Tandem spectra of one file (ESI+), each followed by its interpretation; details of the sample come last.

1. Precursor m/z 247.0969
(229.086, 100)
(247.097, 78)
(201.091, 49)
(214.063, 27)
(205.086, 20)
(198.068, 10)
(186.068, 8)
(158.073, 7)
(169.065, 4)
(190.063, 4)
C14H15O4+; most likely C14H14O4 as [M+H]+. No structure assigned. Confidence 0.99. Energy setting: 27.5.
Annotated peaks: 169.065: C12H9O+; 201.091: C13H13O2+; 205.086: C12H13O3+; 214.063: C13H10O3+•; 229.086: C14H13O3+; 247.097: C14H15O4+ precursor
Candidates for C14H14O4 [M+H]+, with the chance of each: Torachrysone, COc1cc(O)c2c(O)c(C(C)=O)c(C)cc2c1 (11%); COc1cc(OC)c2c(O)c(C(C)=O)ccc2c1 (in silico) (9%); 1-(1-hydroxy-3,8-dimethoxynaphthalen-2-yl)ethanone, COc1cc2cccc(OC)c2c(O)c1C(C)=O (5%); other (75%)

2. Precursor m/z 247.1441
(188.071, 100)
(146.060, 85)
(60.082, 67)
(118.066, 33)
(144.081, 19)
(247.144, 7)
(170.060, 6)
Putatively Hypaphorine (C14H18N2O2, [M+H]+): C[N+](C)(C)C(Cc1c[nH]c2ccccc12)C(=O)[O-]. Energy setting: 27.5.
Annotated peaks: 60.082: C3H10N+ protonated trimethylamine; 118.066: C8H8N+ (piece *c1c[nH]c2ccccc12); 144.081: C10H10N+; 146.060: C9H8NO+; 170.060: C11H8NO+; 188.071: C11H10NO2+; 247.144: C14H19N2O2+ precursor

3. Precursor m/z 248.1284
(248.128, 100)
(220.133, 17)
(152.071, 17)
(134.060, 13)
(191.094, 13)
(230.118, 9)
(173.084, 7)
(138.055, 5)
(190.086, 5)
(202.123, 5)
C14H18NO3+; most likely C14H17NO3 as [M+H]+. No structure assigned. Confidence 0.72. Energy setting: 27.5.
Annotated peaks: 134.060: C8H8NO+; 138.055: C7H8NO2+; 152.071: C8H10NO2+; 173.084: C11H11NO+•; 190.086: C11H12NO2+; 191.094: C11H13NO2+•; 202.123: C13H16NO+; 220.133: C13H18NO2+; 230.118: C14H16NO2+; 248.128: C14H18NO3+ precursor

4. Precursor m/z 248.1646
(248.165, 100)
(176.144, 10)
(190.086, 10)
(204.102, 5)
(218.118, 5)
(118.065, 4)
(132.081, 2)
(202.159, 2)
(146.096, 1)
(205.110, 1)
C15H22NO2+; most likely C15H21NO2 as [M+H]+. No structure assigned. Confidence 0.94. Energy setting: 27.5.
Annotated peaks: 118.065: C8H8N+; 132.081: C9H10N+; 146.096: C10H12N+; 176.144: C12H18N+; 190.086: C11H12NO2+; 202.159: C14H20N+; 204.102: C12H14NO2+; 205.110: C12H15NO2+•; 218.118: C13H16NO2+; 248.165: C15H22NO2+ precursor

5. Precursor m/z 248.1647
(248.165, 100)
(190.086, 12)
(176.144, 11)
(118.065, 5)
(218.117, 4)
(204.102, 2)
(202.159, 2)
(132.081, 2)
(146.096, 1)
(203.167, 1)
C15H22NO2+; most likely C15H21NO2 as [M+H]+. No structure assigned. Confidence 0.94. Energy setting: 27.5.
Annotated peaks: 118.065: C8H8N+; 132.081: C9H10N+; 146.096: C10H12N+; 176.144: C12H18N+; 190.086: C11H12NO2+; 202.159: C14H20N+; 204.102: C12H14NO2+; 218.117: C13H16NO2+; 248.165: C15H22NO2+ precursor

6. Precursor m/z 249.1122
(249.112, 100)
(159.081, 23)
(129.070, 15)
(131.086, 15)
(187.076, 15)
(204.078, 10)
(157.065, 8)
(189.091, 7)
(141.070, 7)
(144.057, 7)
Composition C14H17O4+; not identified further. Confidence 1.00. Energy setting: 27.5.
Annotated peaks: 129.070: C10H9+; 131.086: C10H11+; 141.070: C11H9+; 144.057: C10H8O+•; 157.065: C11H9O+; 159.081: C11H11O+; 187.076: C12H11O2+; 189.091: C12H13O2+; 204.078: C12H12O3+•; 249.112: C14H17O4+ precursor

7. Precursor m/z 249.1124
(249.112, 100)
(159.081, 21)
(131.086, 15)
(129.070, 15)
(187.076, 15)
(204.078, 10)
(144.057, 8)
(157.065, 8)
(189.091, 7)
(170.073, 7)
Composition C14H17O4+; not identified further. Confidence 1.00. Energy setting: 27.5.
Annotated peaks: 129.070: C10H9+; 131.086: C10H11+; 144.057: C10H8O+•; 157.065: C11H9O+; 159.081: C11H11O+; 170.073: C12H10O+•; 187.076: C12H11O2+; 189.091: C12H13O2+; 204.078: C12H12O3+•; 249.112: C14H17O4+ precursor

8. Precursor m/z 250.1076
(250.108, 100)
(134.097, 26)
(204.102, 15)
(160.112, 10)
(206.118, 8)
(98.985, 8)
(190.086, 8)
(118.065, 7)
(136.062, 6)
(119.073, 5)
Best ion formula, uncertain: C13H16NO4+. Confidence 0.88. Energy setting: 27.5.
Annotated peaks: 118.065: C8H8N+; 119.073: C8H9N+•; 134.097: C9H12N+; 160.112: C11H14N+; 190.086: C11H12NO2+; 204.102: C12H14NO2+; 206.118: C12H16NO2+; 250.108: C13H16NO4+ precursor

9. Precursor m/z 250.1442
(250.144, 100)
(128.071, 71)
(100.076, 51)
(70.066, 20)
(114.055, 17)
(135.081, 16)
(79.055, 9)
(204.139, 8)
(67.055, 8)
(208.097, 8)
Composition C14H20NO3+; not identified further. Confidence 0.98. Energy setting: 27.5.
Annotated peaks: 67.055: C5H7+; 70.066: C4H8N+; 79.055: C6H7+; 100.076: C5H10NO+; 114.055: C5H8NO2+; 128.071: C6H10NO2+; 135.081: C9H11O+; 204.139: C13H18NO+; 208.097: C11H14NO3+; 250.144: C14H20NO3+ precursor

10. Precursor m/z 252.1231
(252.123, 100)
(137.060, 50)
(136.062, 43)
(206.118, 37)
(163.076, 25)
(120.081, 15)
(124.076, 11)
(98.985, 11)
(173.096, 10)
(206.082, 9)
Composition C13H18NO4+; not identified further. Class: Carboxylic acids and derivatives. Confidence 0.99. Energy setting: 27.5.
Annotated peaks: 120.081: C8H10N+; 124.076: C7H10NO+; 137.060: C8H9O2+; 163.076: C10H11O2+; 173.096: C12H13O+; 206.082: C11H12NO3+; 206.118: C12H16NO2+; 252.123: C13H18NO4+ precursor

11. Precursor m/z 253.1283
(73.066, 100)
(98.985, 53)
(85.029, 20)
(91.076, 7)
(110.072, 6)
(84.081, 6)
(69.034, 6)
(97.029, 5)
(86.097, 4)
C10H21O7+; most likely C10H20O7 as [M+H]+. No structure assigned. Confidence 0.98. Energy setting: 27.5.
Annotated peaks: 69.034: C4H5O+; 73.066: C4H9O+; 85.029: C4H5O2+; 91.076: C4H11O2+; 97.029: C5H5O2+

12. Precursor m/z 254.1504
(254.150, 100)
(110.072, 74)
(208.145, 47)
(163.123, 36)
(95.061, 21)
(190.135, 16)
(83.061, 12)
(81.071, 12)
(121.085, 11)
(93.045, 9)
C12H20N3O3+; most likely C12H19N3O3 as [M+H]+. No structure assigned. Class: Carboxylic acids and derivatives. Confidence 0.97. Energy setting: 27.5.
Annotated peaks: 81.071: C6H9+; 83.061: C4H7N2+; 93.045: C5H5N2+; 95.061: C5H7N2+; 110.072: C5H8N3+; 163.123: C10H15N2+; 190.135: C11H16N3+; 208.145: C11H18N3O+; 254.150: C12H20N3O3+ precursor

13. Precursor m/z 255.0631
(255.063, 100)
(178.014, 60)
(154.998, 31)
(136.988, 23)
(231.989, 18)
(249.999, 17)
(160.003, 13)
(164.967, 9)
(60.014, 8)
No confident match or formula. Energy setting: 27.5.

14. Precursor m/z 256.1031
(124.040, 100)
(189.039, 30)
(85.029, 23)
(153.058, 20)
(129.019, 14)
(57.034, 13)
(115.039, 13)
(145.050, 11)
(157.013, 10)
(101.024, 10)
Composition C8H18NO8+; not identified further. Confidence 1.00. Energy setting: 27.5.
Annotated peaks: 57.034: C3H5O+; 85.029: C4H5O2+; 101.024: C4H5O3+; 115.039: C5H7O3+; 129.019: C5H5O4+; 145.050: C6H9O4+; 157.013: C6H5O5+; 189.039: C7H9O6+

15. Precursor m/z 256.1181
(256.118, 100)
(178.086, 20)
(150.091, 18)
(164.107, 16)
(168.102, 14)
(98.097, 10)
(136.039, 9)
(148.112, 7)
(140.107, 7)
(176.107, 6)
C12H18NO5+; most likely C12H17NO5 as [M+H]+. No structure assigned. Confidence 0.72. Energy setting: 27.5.
Annotated peaks: 98.097: C6H12N+; 136.039: C7H6NO2+; 140.107: C8H14NO+; 148.112: C10H14N+; 150.091: C9H12NO+; 164.107: C10H14NO+; 168.102: C9H14NO2+; 176.107: C11H14NO+; 178.086: C10H12NO2+; 256.118: C12H18NO5+ precursor

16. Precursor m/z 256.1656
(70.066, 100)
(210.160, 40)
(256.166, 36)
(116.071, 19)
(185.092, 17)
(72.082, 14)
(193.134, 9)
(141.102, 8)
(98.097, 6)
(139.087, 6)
C12H22N3O3+; most likely C12H21N3O3 as [M+H]+. No structure assigned. Confidence 0.75. Energy setting: 27.5.
Annotated peaks: 70.066: C4H8N+; 72.082: C4H10N+; 98.097: C6H12N+; 116.071: C5H10NO2+; 139.087: C7H11N2O+; 141.102: C7H13N2O+; 185.092: C8H13N2O3+; 193.134: C11H17N2O+; 210.160: C11H20N3O+; 256.166: C12H22N3O3+ precursor

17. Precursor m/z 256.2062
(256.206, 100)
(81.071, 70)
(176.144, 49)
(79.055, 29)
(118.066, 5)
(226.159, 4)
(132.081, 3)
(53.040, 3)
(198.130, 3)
Composition C18H26N+; not identified further. Confidence 0.96. Energy setting: 27.5.
Annotated peaks: 53.040: C4H5+; 79.055: C6H7+; 81.071: C6H9+; 118.066: C8H8N+; 132.081: C9H10N+; 176.144: C12H18N+; 226.159: C16H20N+; 256.206: C18H26N+ precursor

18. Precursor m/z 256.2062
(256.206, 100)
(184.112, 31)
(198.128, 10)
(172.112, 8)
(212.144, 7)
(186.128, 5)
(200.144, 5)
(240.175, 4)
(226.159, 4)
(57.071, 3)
Composition C18H26N+; not identified further. Confidence 0.99. Energy setting: 27.5.
Annotated peaks: 57.071: C4H9+; 172.112: C12H14N+; 184.112: C13H14N+; 186.128: C13H16N+; 198.128: C14H16N+; 200.144: C14H18N+; 212.144: C15H18N+; 226.159: C16H20N+; 240.175: C17H22N+; 256.206: C18H26N+ precursor

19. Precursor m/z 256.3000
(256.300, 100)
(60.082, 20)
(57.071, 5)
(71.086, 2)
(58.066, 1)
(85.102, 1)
Trimethyltetradecylammonium, CCCCCCCCCCCCCC[N+](C)(C)C or a close isomer (C17H38N, [M]+). Confidence 0.94. Energy setting: 27.5.
Annotated peaks: 57.071: C4H9+; 58.066: C3H8N+; 60.082: C3H10N+; 71.086: C5H11+; 85.102: C6H13+; 256.300: C17H38N+ precursor
Candidates for C17H38N [M]+, with the chance of each: Trimethyltetradecylammonium, CCCCCCCCCCCCCC[N+](C)(C)C (94%); other (6%)

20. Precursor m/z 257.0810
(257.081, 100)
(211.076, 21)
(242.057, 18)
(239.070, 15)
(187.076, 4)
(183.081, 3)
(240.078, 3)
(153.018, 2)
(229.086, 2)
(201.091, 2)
C15H13O4+; most likely C15H12O4 as [M+H]+. No structure assigned. Confidence 0.85. Energy setting: 27.5.
Annotated peaks: 153.018: C7H5O4+; 183.081: C13H11O+; 187.076: C12H11O2+; 201.091: C13H13O2+; 211.076: C14H11O2+; 229.086: C14H13O3+; 239.070: C15H11O3+; 240.078: C15H12O3+•; 242.057: C14H10O4+•; 257.081: C15H13O4+ precursor

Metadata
Study organism: Pleuropterus multiflorus
Mass spectrometer: Q Exactive
Project: Reference metabolome of Pleuropterus multiflorus, several tissues, redundant spectra removed
